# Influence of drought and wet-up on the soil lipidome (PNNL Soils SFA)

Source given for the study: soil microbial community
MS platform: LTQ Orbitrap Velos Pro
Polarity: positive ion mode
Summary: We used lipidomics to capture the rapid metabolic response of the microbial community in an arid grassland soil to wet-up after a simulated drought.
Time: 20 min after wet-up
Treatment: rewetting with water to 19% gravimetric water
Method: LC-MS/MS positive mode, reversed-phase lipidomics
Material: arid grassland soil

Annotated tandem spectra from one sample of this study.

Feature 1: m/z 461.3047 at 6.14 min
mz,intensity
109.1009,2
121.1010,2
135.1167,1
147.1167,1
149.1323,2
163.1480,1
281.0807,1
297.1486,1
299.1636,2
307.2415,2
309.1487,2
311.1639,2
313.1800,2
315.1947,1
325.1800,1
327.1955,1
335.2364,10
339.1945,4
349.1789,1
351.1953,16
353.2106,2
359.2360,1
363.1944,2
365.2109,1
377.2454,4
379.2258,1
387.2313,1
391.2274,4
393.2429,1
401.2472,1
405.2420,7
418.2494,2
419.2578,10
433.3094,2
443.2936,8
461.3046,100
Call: Level 4: C31H41O3+.
Peak assignments: m/z 461.3046 precursor; m/z 443.2936 C31H39O2+; m/z 433.3094 C30H41O2+; m/z 419.2578 C28H35O3+; m/z 418.2494 C28H34O3+•; m/z 405.2420 C27H33O3+; m/z 401.2472 C28H33O2+; m/z 393.2429 C26H33O3+; m/z 391.2274 C26H31O3+; m/z 387.2313 C27H31O2+; m/z 379.2258 C25H31O3+; m/z 377.2454 C26H33O2+; m/z 365.2109 C24H29O3+; m/z 363.1944 C24H27O3+; m/z 359.2360 C26H31O+; m/z 353.2106 C23H29O3+; m/z 351.1953 C23H27O3+; m/z 349.1789 C23H25O3+; m/z 339.1945 C22H27O3+; m/z 335.2364 C24H31O+; m/z 327.1955 C21H27O3+; m/z 325.1800 C21H25O3+; m/z 315.1947 C20H27O3+; m/z 313.1800 C20H25O3+; m/z 311.1639 C20H23O3+; m/z 309.1487 C20H21O3+; m/z 307.2415 C23H31+; m/z 299.1636 C19H23O3+; m/z 297.1486 C19H21O3+; m/z 163.1480 C12H19+; m/z 149.1323 C11H17+; m/z 147.1167 C11H15+; m/z 135.1167 C10H15+; m/z 121.1010 C9H13+; m/z 109.1009 C8H13+

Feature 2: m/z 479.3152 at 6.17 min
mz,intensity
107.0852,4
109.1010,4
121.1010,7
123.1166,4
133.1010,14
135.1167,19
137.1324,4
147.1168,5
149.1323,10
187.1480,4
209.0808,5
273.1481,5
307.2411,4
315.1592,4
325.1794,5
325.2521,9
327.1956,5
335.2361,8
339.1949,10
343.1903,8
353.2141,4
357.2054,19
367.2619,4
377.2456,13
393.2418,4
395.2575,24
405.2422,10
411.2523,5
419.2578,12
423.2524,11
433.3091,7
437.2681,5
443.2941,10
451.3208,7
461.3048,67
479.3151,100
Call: Tentative composition C31H43O4+. This ion alone may not settle the call.
Peak assignments: m/z 479.3151 precursor; m/z 461.3048 C31H41O3+; m/z 451.3208 C30H43O3+; m/z 443.2941 C31H39O2+; m/z 437.2681 C28H37O4+; m/z 433.3091 C30H41O2+; m/z 423.2524 C27H35O4+; m/z 419.2578 C28H35O3+; m/z 411.2523 C26H35O4+; m/z 405.2422 C27H33O3+; m/z 395.2575 C26H35O3+; m/z 393.2418 C26H33O3+; m/z 377.2456 C26H33O2+; m/z 367.2619 C25H35O2+; m/z 357.2054 C22H29O4+; m/z 343.1903 C21H27O4+; m/z 339.1949 C22H27O3+; m/z 335.2361 C24H31O+; m/z 327.1956 C21H27O3+; m/z 325.2521 C23H33O+; m/z 325.1794 C21H25O3+; m/z 315.1592 C19H23O4+; m/z 307.2411 C23H31+; m/z 273.1481 C17H21O3+; m/z 209.0808 C11H13O4+; m/z 187.1480 C14H19+; m/z 149.1323 C11H17+; m/z 147.1168 C11H15+; m/z 137.1324 C10H17+; m/z 135.1167 C10H15+; m/z 133.1010 C10H13+; m/z 123.1166 C9H15+; m/z 121.1010 C9H13+; m/z 109.1010 C8H13+; m/z 107.0852 C8H11+

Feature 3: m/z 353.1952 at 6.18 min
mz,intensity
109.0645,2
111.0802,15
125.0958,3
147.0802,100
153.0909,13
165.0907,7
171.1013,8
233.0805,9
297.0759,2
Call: Ion formula C19H29O6+; adduct and structure open.
Peak assignments: m/z 171.1013 C9H15O3+; m/z 165.0907 C10H13O2+; m/z 153.0909 C9H13O2+; m/z 147.0802 C10H11O+; m/z 111.0802 C7H11O+

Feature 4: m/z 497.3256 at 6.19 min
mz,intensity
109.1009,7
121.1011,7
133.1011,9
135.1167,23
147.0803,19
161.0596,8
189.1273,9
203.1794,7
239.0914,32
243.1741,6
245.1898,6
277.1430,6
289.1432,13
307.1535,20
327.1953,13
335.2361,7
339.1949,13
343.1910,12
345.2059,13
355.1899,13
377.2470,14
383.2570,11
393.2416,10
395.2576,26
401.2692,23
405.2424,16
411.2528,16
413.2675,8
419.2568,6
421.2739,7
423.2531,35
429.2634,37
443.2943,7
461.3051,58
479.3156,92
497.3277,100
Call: Tentative composition C31H45O5+.
Peak assignments: m/z 497.3277 precursor; m/z 479.3156 C31H43O4+; m/z 461.3051 C31H41O3+; m/z 443.2943 C31H39O2+; m/z 429.2634 C26H37O5+; m/z 423.2531 C27H35O4+; m/z 421.2739 C28H37O3+; m/z 419.2568 C28H35O3+; m/z 413.2675 C26H37O4+; m/z 411.2528 C26H35O4+; m/z 401.2692 C25H37O4+; m/z 395.2576 C26H35O3+; m/z 393.2416 C26H33O3+; m/z 383.2570 C25H35O3+; m/z 377.2470 C26H33O2+; m/z 355.1899 C22H27O4+; m/z 345.2059 C21H29O4+; m/z 343.1910 C21H27O4+; m/z 339.1949 C22H27O3+; m/z 335.2361 C24H31O+; m/z 327.1953 C21H27O3+; m/z 307.1535 C17H23O5+; m/z 289.1432 C17H21O4+; m/z 277.1430 C16H21O4+; m/z 245.1898 C17H25O+; m/z 243.1741 C17H23O+; m/z 239.0914 C12H15O5+; m/z 203.1794 C15H23+; m/z 189.1273 C13H17O+; m/z 161.0596 C10H9O2+; m/z 147.0803 C10H11O+; m/z 135.1167 C10H15+; m/z 133.1011 C10H13+; m/z 121.1011 C9H13+; m/z 109.1009 C8H13+

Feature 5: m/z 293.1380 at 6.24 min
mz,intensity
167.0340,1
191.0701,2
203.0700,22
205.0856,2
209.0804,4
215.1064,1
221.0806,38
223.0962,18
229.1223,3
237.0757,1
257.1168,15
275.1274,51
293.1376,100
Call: Ion formula C16H21O5+; adduct and structure open.
Peak assignments: m/z 293.1376 precursor; m/z 275.1274 C16H19O4+; m/z 257.1168 C16H17O3+; m/z 229.1223 C15H17O2+; m/z 223.0962 C12H15O4+; m/z 221.0806 C12H13O4+; m/z 209.0804 C11H13O4+; m/z 203.0700 C12H11O3+; m/z 191.0701 C11H11O3+

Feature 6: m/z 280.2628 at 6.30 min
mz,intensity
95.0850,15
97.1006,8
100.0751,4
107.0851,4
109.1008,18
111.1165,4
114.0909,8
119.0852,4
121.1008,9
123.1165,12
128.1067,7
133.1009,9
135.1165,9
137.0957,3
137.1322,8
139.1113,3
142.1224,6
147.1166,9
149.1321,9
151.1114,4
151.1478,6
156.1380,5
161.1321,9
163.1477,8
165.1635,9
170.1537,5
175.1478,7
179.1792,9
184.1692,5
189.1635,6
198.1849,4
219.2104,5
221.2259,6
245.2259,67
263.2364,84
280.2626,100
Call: Ion formula C18H34NO+; adduct and structure open.
Peak assignments: m/z 280.2626 precursor; m/z 263.2364 C18H31O+; m/z 245.2259 C18H29+; m/z 221.2259 C16H29+; m/z 219.2104 C16H27+; m/z 198.1849 C12H24NO+; m/z 184.1692 C11H22NO+; m/z 179.1792 C13H23+; m/z 170.1537 C10H20NO+; m/z 165.1635 C12H21+; m/z 163.1477 C12H19+; m/z 156.1380 C9H18NO+; m/z 151.1478 C11H19+; m/z 151.1114 C10H15O+; m/z 149.1321 C11H17+; m/z 147.1166 C11H15+; m/z 142.1224 C8H16NO+; m/z 137.1322 C10H17+; m/z 135.1165 C10H15+; m/z 133.1009 C10H13+; m/z 128.1067 C7H14NO+; m/z 123.1165 C9H15+; m/z 121.1008 C9H13+; m/z 119.0852 C9H11+; m/z 114.0909 C6H12NO+; m/z 111.1165 C8H15+; m/z 109.1008 C8H13+; m/z 107.0851 C8H11+; m/z 100.0751 C5H10NO+; m/z 97.1006 C7H13+; m/z 95.0850 C7H11+

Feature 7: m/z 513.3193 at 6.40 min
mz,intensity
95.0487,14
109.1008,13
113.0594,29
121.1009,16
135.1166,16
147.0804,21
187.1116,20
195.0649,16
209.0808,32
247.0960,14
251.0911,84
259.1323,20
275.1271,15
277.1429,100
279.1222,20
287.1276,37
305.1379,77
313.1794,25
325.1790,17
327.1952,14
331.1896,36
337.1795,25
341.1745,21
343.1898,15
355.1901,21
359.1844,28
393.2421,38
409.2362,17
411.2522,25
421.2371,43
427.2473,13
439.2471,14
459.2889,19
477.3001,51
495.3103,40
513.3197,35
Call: Ion formula C31H45O6+; adduct and structure open.
Peak assignments: m/z 513.3197 precursor; m/z 495.3103 C31H43O5+; m/z 477.3001 C31H41O4+; m/z 459.2889 C31H39O3+; m/z 439.2471 C27H35O5+; m/z 427.2473 C26H35O5+; m/z 411.2522 C26H35O4+; m/z 409.2362 C26H33O4+; m/z 393.2421 C26H33O3+; m/z 359.1844 C21H27O5+; m/z 355.1901 C22H27O4+; m/z 343.1898 C21H27O4+; m/z 341.1745 C21H25O4+; m/z 337.1795 C22H25O3+; m/z 331.1896 C20H27O4+; m/z 327.1952 C21H27O3+; m/z 325.1790 C21H25O3+; m/z 313.1794 C20H25O3+; m/z 305.1379 C17H21O5+; m/z 287.1276 C17H19O4+; m/z 279.1222 C15H19O5+; m/z 277.1429 C16H21O4+; m/z 275.1271 C16H19O4+; m/z 259.1323 C16H19O3+; m/z 251.0911 C13H15O5+; m/z 247.0960 C14H15O4+; m/z 209.0808 C11H13O4+; m/z 195.0649 C10H11O4+; m/z 187.1116 C13H15O+; m/z 147.0804 C10H11O+; m/z 135.1166 C10H15+; m/z 121.1009 C9H13+; m/z 113.0594 C6H9O2+; m/z 109.1008 C8H13+; m/z 95.0487 C6H7O+

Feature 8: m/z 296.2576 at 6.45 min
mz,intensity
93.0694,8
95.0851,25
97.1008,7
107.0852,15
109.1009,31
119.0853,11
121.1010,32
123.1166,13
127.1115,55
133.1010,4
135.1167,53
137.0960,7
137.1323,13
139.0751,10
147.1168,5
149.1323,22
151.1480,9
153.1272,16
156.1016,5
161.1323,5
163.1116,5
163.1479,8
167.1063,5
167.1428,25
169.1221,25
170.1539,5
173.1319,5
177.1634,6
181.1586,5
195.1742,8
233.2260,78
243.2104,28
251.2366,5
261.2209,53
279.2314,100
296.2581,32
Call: Ion formula C18H34NO2+; adduct and structure open.
Peak assignments: m/z 296.2581 precursor; m/z 279.2314 C18H31O2+; m/z 261.2209 C18H29O+; m/z 251.2366 C17H31O+; m/z 243.2104 C18H27+; m/z 233.2260 C17H29+; m/z 195.1742 C13H23O+; m/z 181.1586 C12H21O+; m/z 177.1634 C13H21+; m/z 170.1539 C10H20NO+; m/z 169.1221 C10H17O2+; m/z 167.1428 C11H19O+; m/z 167.1063 C10H15O2+; m/z 163.1479 C12H19+; m/z 161.1323 C12H17+; m/z 156.1016 C8H14NO2+; m/z 153.1272 C10H17O+; m/z 151.1480 C11H19+; m/z 149.1323 C11H17+; m/z 147.1168 C11H15+; m/z 139.0751 C8H11O2+; m/z 137.1323 C10H17+; m/z 137.0960 C9H13O+; m/z 135.1167 C10H15+; m/z 133.1010 C10H13+; m/z 127.1115 C8H15O+; m/z 123.1166 C9H15+; m/z 121.1010 C9H13+; m/z 119.0853 C9H11+; m/z 109.1009 C8H13+; m/z 107.0852 C8H11+; m/z 97.1008 C7H13+; m/z 95.0851 C7H11+; m/z 93.0694 C7H9+

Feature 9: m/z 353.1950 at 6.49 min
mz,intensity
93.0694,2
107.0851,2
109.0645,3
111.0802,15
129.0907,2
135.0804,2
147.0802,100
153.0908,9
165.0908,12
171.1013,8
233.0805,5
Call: C19H29O6+; most likely C19H28O6 as [M+H]+. No structure assigned.
Peak assignments: m/z 171.1013 C9H15O3+; m/z 165.0908 C10H13O2+; m/z 153.0908 C9H13O2+; m/z 147.0802 C10H11O+; m/z 111.0802 C7H11O+

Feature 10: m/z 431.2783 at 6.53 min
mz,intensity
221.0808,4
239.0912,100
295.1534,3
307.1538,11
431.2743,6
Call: C26H39O5+; most likely C26H38O5 as [M+H]+. No structure assigned.
Peak assignments: m/z 431.2743 precursor; m/z 307.1538 C17H23O5+; m/z 239.0912 C12H15O5+; m/z 221.0808 C12H13O4+

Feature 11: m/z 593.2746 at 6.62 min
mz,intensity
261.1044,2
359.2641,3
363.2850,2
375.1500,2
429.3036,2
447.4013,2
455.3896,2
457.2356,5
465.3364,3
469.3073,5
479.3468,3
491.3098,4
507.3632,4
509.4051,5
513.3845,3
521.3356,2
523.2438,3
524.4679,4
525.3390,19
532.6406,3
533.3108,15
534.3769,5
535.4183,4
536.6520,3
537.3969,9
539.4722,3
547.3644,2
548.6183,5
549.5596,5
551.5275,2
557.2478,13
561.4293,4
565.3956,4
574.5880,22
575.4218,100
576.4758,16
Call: Not annotated.

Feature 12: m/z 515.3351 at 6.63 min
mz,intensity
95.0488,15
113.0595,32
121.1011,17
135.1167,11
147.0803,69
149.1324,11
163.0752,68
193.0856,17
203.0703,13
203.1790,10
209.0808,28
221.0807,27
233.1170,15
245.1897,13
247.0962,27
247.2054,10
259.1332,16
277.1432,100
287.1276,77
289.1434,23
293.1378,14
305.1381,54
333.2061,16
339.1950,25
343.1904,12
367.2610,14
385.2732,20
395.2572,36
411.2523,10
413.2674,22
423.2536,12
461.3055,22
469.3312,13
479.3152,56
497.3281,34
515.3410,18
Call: Ion formula C31H47O6+; adduct and structure open.
Peak assignments: m/z 515.3410 precursor; m/z 479.3152 C31H43O4+; m/z 469.3312 C30H45O4+; m/z 461.3055 C31H41O3+; m/z 413.2674 C26H37O4+; m/z 411.2523 C26H35O4+; m/z 395.2572 C26H35O3+; m/z 385.2732 C25H37O3+; m/z 367.2610 C25H35O2+; m/z 343.1904 C21H27O4+; m/z 339.1950 C22H27O3+; m/z 333.2061 C20H29O4+; m/z 305.1381 C17H21O5+; m/z 293.1378 C16H21O5+; m/z 289.1434 C17H21O4+; m/z 287.1276 C17H19O4+; m/z 277.1432 C16H21O4+; m/z 259.1332 C16H19O3+; m/z 247.2054 C17H27O+; m/z 247.0962 C14H15O4+; m/z 245.1897 C17H25O+; m/z 233.1170 C14H17O3+; m/z 221.0807 C12H13O4+; m/z 209.0808 C11H13O4+; m/z 203.1790 C15H23+; m/z 203.0703 C12H11O3+; m/z 193.0856 C11H13O3+; m/z 163.0752 C10H11O2+; m/z 149.1324 C11H17+; m/z 147.0803 C10H11O+; m/z 135.1167 C10H15+; m/z 121.1011 C9H13+; m/z 113.0595 C6H9O2+; m/z 95.0488 C6H7O+

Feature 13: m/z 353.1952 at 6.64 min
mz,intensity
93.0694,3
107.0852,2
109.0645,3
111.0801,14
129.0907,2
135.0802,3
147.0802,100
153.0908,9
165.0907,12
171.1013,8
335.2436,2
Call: C19H29O6+; most likely C19H28O6 as [M+H]+. No structure assigned.
Peak assignments: m/z 171.1013 C9H15O3+; m/z 165.0907 C10H13O2+; m/z 153.0908 C9H13O2+; m/z 147.0802 C10H11O+; m/z 111.0801 C7H11O+

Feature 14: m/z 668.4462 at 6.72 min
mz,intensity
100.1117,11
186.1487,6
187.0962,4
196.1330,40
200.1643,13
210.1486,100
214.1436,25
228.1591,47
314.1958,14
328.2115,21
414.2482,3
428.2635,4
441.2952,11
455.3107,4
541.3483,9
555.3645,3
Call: Ion formula C35H62N3O9+; adduct and structure open.
Peak assignments: m/z 541.3483 C28H49N2O8+; m/z 441.2952 C23H41N2O6+; m/z 428.2635 C22H38NO7+; m/z 328.2115 C17H30NO5+; m/z 314.1958 C16H28NO5+; m/z 228.1591 C12H22NO3+; m/z 214.1436 C11H20NO3+; m/z 210.1486 C12H20NO2+; m/z 200.1643 C11H22NO2+; m/z 196.1330 C11H18NO2+; m/z 186.1487 C10H20NO2+; m/z 100.1117 C6H14N+

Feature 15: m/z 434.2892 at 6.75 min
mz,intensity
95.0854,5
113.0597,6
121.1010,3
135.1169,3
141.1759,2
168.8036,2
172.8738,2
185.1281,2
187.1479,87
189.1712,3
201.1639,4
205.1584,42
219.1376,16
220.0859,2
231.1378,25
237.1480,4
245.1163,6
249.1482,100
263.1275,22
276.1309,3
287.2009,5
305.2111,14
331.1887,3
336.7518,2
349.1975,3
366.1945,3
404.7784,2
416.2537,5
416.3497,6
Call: Tentative composition C25H40NO5+.
Peak assignments: m/z 305.2111 C19H29O3+; m/z 287.2009 C19H27O2+; m/z 263.1275 C15H19O4+; m/z 249.1482 C15H21O3+; m/z 245.1163 C15H17O3+; m/z 237.1480 C14H21O3+; m/z 231.1378 C15H19O2+; m/z 219.1376 C14H19O2+; m/z 205.1584 C14H21O+; m/z 187.1479 C14H19+; m/z 113.0597 C6H9O2+; m/z 95.0854 C7H11+

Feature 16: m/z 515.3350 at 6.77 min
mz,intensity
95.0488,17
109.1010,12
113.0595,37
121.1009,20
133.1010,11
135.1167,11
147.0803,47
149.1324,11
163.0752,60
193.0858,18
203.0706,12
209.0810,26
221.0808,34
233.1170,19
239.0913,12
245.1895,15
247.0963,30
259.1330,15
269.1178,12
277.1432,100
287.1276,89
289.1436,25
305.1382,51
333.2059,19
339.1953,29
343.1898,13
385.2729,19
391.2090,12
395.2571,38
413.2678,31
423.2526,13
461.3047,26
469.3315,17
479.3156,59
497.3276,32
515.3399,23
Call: Ion formula C31H47O6+; adduct and structure open.
Peak assignments: m/z 515.3399 precursor; m/z 479.3156 C31H43O4+; m/z 469.3315 C30H45O4+; m/z 461.3047 C31H41O3+; m/z 413.2678 C26H37O4+; m/z 395.2571 C26H35O3+; m/z 391.2090 C22H31O6+; m/z 385.2729 C25H37O3+; m/z 343.1898 C21H27O4+; m/z 339.1953 C22H27O3+; m/z 333.2059 C20H29O4+; m/z 305.1382 C17H21O5+; m/z 289.1436 C17H21O4+; m/z 287.1276 C17H19O4+; m/z 277.1432 C16H21O4+; m/z 259.1330 C16H19O3+; m/z 247.0963 C14H15O4+; m/z 245.1895 C17H25O+; m/z 239.0913 C12H15O5+; m/z 233.1170 C14H17O3+; m/z 221.0808 C12H13O4+; m/z 209.0810 C11H13O4+; m/z 203.0706 C12H11O3+; m/z 193.0858 C11H13O3+; m/z 163.0752 C10H11O2+; m/z 149.1324 C11H17+; m/z 147.0803 C10H11O+; m/z 135.1167 C10H15+; m/z 133.1010 C10H13+; m/z 121.1009 C9H13+; m/z 113.0595 C6H9O2+; m/z 109.1010 C8H13+; m/z 95.0488 C6H7O+

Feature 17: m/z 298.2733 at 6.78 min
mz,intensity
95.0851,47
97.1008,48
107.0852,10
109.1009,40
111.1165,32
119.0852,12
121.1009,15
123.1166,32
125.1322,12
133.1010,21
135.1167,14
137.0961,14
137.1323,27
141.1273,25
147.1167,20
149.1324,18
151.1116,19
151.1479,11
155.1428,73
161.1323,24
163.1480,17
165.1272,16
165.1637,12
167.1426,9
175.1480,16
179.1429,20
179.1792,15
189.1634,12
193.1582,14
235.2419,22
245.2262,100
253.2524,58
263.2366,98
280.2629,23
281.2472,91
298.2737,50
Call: Ion formula C18H36NO2+; adduct and structure open. Class: Fatty Acyls.
Peak assignments: m/z 298.2737 precursor; m/z 281.2472 C18H33O2+; m/z 280.2629 C18H34NO+; m/z 263.2366 C18H31O+; m/z 253.2524 C17H33O+; m/z 245.2262 C18H29+; m/z 235.2419 C17H31+; m/z 179.1792 C13H23+; m/z 167.1426 C11H19O+; m/z 165.1637 C12H21+; m/z 163.1480 C12H19+; m/z 161.1323 C12H17+; m/z 155.1428 C10H19O+; m/z 151.1479 C11H19+; m/z 151.1116 C10H15O+; m/z 149.1324 C11H17+; m/z 147.1167 C11H15+; m/z 141.1273 C9H17O+; m/z 137.1323 C10H17+; m/z 137.0961 C9H13O+; m/z 135.1167 C10H15+; m/z 133.1010 C10H13+; m/z 125.1322 C9H17+; m/z 123.1166 C9H15+; m/z 121.1009 C9H13+; m/z 119.0852 C9H11+; m/z 111.1165 C8H15+; m/z 109.1009 C8H13+; m/z 107.0852 C8H11+; m/z 97.1008 C7H13+; m/z 95.0851 C7H11+

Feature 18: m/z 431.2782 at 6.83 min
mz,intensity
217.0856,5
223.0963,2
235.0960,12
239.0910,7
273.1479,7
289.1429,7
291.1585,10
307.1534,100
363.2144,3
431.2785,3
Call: C26H39O5+; most likely C26H38O5 as [M+H]+. No structure assigned.
Peak assignments: m/z 431.2785 precursor; m/z 307.1534 C17H23O5+; m/z 291.1585 C17H23O4+; m/z 289.1429 C17H21O4+; m/z 273.1479 C17H21O3+; m/z 239.0910 C12H15O5+; m/z 235.0960 C13H15O4+; m/z 217.0856 C13H13O3+
Possible structures for C26H38O5 [M+H]+ (probability): Lupulone C, CC(C)=CCC1(CC=C(C)C)C(=O)C(C(=O)CC(C)C)=C2OC(C(C)(C)O)CC2=C1O: 19%; CC(C)=CCC1=C2OC(C(C)(C)O)CC2(CC=C(C)C)C(=O)C(C(=O)CC(C)C)=C1O: 6%; CCC(C)C(=O)C1=C(O)C(CC=C(C)C)=C2OC(C(C)(C)O)CC2(CC=C(C)C)C1=O (in silico): 4%; CCC(C)C(=O)C1=C2OC(C(C)(C)O)CC2=C(O)C(CC=C(C)C)(CC=C(C)C)C1=O: 3%; other: 68%
